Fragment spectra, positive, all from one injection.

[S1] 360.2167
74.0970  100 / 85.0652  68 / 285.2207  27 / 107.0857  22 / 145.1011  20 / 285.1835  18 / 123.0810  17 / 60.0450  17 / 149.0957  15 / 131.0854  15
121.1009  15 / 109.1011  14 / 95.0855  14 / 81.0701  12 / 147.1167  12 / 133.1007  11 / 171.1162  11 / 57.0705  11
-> The ion is C21H30NO4+. Retention 3.0 min.
Peak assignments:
  171.1162 C13H15+
  123.0810 C8H11O+
  109.1011 C8H13+
  107.0857 C8H11+
  95.0855 C7H11+
  85.0652 C5H9O+
  81.0701 C6H9+
  74.0970 C4H12N+
  60.0450 C2H6NO+
  57.0705 C4H9+

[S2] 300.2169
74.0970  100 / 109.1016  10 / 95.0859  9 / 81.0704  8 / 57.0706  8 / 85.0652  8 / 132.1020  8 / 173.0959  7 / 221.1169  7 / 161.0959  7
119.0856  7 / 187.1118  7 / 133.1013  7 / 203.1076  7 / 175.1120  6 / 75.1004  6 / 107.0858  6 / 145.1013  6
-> The ion is C16H30NO4+. Retention 3.0 min.
Peak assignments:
  187.1118 C13H15O+
  161.0959 C11H13O+
  119.0856 C9H11+
  109.1016 C8H13+
  107.0858 C8H11+
  95.0859 C7H11+
  85.0652 C5H9O+
  81.0704 C6H9+
  57.0706 C4H9+

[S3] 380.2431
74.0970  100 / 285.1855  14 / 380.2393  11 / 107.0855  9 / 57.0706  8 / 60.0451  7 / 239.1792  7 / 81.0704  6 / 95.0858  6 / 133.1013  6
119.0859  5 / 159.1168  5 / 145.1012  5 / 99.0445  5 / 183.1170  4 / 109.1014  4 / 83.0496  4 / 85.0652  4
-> The ion is C21H34NO5+. Retention 3.0 min.
Peak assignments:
  380.2393 C21H34NO5+ (precursor)
  285.1855 C19H25O2+ (loss of C2H9NO3)
  239.1792 C18H23+
  183.1170 C14H15+
  119.0859 C9H11+
  109.1014 C8H13+
  107.0855 C8H11+
  99.0445 C5H7O2+
  95.0858 C7H11+
  85.0652 C5H9O+
  83.0496 C5H7O+
  81.0704 C6H9+
  57.0706 C4H9+

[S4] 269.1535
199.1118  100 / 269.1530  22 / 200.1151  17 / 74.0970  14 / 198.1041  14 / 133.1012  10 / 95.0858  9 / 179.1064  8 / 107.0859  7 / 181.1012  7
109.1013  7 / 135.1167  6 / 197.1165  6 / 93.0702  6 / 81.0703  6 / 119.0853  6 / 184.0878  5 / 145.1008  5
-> The ion is C18H21O2+. Retention 3.0 min.
Peak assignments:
  269.1530 C18H21O2+ (precursor)
  199.1118 C14H15O+ (loss of C4H6O)
  198.1041 C14H14O+•
  181.1012 C14H13+ (loss of C4H8O2)
  179.1064 C11H15O2+ (loss of C7H6)
  119.0853 C9H11+
  109.1013 C8H13+
  107.0859 C8H11+
  95.0858 C7H11+
  93.0702 C7H9+
  81.0703 C6H9+

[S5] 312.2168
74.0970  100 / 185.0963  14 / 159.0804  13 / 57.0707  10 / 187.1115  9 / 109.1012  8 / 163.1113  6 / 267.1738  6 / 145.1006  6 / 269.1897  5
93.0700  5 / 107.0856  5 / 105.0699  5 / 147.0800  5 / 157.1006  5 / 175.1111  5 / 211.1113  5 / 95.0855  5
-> The ion is C17H30NO4+. Retention 3.1 min.
Peak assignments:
  163.1113 C11H15O+
  159.0804 C11H11O+
  157.1006 C12H13+
  147.0800 C10H11O+
  109.1012 C8H13+
  107.0856 C8H11+
  105.0699 C8H9+
  95.0855 C7H11+
  93.0700 C7H9+
  57.0707 C4H9+

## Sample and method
Source given for the study: environmental samples
Acquired on: Q Exactive HF
Preparation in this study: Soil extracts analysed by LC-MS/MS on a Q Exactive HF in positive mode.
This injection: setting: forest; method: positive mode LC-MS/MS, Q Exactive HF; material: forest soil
Study: Tuebingen Forest Soil Meta-Metabolome
MassIVE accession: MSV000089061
